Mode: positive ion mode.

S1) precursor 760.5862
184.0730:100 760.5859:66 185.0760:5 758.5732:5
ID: [M+H]+ of PC 34:1, C42H82NO8P (rule-based lipid annotation). Eluted at 670 s.
Peaks: 184.0730 C5H15NO4P+; 760.5859 C42H83NO8P+ (precursor)

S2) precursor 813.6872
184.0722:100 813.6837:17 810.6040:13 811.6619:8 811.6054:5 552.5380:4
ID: SM 42:2;O2, C47H93N2O6P, [M+H]+; sphingomyelin by its class-specific fragments. Eluted at 595 s.
Peaks: 184.0722 C5H15NO4P+; 552.5380 C35H70NO3+; 813.6837 C47H94N2O6P+ (precursor)

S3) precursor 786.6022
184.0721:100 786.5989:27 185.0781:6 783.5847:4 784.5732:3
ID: phosphatidylcholine; PC 36:2; C44H84NO8P; [M+H]+. Eluted at 543 s.
Peaks: 184.0721 C5H15NO4P+; 786.5989 C44H85NO8P+ (precursor)

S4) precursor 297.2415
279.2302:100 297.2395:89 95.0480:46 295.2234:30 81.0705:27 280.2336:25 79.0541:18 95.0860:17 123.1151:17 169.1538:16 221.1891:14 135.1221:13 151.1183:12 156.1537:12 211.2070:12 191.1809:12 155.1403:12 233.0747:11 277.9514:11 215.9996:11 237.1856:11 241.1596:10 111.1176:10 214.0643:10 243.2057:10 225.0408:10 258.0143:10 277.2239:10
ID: The ion is C18H33O3+. Eluted at 491 s.
Peaks: 79.0541 C6H7+; 81.0705 C6H9+; 95.0480 C6H7O+; 95.0860 C7H11+; 111.1176 C8H15+; 123.1151 C9H15+; 191.1809 C14H23+; 211.2070 C14H27O+ (loss of C4H6O2); 221.1891 C15H25O+ (loss of C3H8O2); 237.1856 C15H25O2+ (loss of C3H8O); 279.2302 C18H31O2+ (loss of H2O); 297.2395 C18H33O3+ (precursor)

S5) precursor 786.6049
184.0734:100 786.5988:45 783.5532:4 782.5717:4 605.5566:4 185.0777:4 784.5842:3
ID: Lipid: PC 36:2 (C44H84NO8P, [M+H]+). Sum composition; the individual chains are not resolved. Eluted at 548 s.
Peaks: 184.0734 C5H15NO4P+; 605.5566 C36H78O4P+; 786.5988 C44H85NO8P+ (precursor)

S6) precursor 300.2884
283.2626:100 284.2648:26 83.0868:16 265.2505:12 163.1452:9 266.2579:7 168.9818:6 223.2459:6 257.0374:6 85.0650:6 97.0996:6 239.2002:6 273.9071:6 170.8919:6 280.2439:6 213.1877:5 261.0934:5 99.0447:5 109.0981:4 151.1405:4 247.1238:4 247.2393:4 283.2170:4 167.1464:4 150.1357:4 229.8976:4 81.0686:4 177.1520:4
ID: The ion is C18H38NO2+. Eluted at 541 s.
Peaks: 83.0868 C6H11+; 85.0650 C5H9O+; 97.0996 C7H13+; 99.0447 C5H7O2+; 247.2393 C18H31+ (loss of 2 H2O + NH3); 265.2505 C18H33O+ (loss of H2O + NH3); 283.2626 C18H35O2+ (loss of NH3)

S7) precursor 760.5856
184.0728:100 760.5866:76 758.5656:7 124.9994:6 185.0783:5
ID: Level 3: PC 34:1 | C42H82NO8P | [M+H]+. Eluted at 671 s.
Peaks: 124.9994 C2H6O4P+; 184.0728 C5H15NO4P+; 760.5866 C42H83NO8P+ (precursor)

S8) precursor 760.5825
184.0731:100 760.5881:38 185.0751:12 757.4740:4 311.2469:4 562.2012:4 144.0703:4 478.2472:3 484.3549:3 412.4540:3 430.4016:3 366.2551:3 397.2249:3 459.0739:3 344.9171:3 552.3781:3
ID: Lipid: PC 34:1 (C42H82NO8P, [M+H]+). Sum composition; the individual chains are not resolved. Eluted at 469 s.
Peaks: 184.0731 C5H15NO4P+; 760.5881 C42H83NO8P+ (precursor)

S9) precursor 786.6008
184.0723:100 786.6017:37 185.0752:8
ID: PC 36:2, C44H84NO8P, [M+H]+; phosphatidylcholine by its class-specific fragments. Sum composition; the individual chains are not resolved. Eluted at 715 s.
Peaks: 184.0723 C5H15NO4P+; 786.6017 C44H85NO8P+ (precursor)

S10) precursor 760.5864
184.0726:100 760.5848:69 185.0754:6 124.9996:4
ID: Ion C42H83NO8P+, likely [M+H]+ of C42H82NO8P; structure open. Class: Glycerophospholipids. Eluted at 604 s.
Peaks: 184.0726 C5H15NO4P+; 760.5848 C42H83NO8P+ (precursor)

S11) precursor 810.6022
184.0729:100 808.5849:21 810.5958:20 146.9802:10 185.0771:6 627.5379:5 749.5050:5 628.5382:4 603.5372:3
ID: Ion C46H85NO8P+, likely [M+H]+ of C46H84NO8P; structure open. Class: Glycerophospholipids. Eluted at 717 s.
Peaks: 184.0729 C5H15NO4P+; 627.5379 C41H71O4+; 810.5958 C46H85NO8P+ (precursor)

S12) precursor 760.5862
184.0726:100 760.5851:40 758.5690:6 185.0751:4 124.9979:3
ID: Level 3: PC 34:1 | C42H82NO8P | [M+H]+. Only the total of carbons and double bonds is known. Eluted at 702 s.
Peaks: 184.0726 C5H15NO4P+; 760.5851 C42H83NO8P+ (precursor)

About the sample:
Acquired on: maXis
Study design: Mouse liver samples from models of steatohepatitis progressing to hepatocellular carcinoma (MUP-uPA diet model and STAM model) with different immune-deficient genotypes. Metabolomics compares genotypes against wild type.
Sample metadata: run type: blank
Dataset: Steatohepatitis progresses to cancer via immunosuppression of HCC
Tags: HCC, NAFLD, NASH
MassIVE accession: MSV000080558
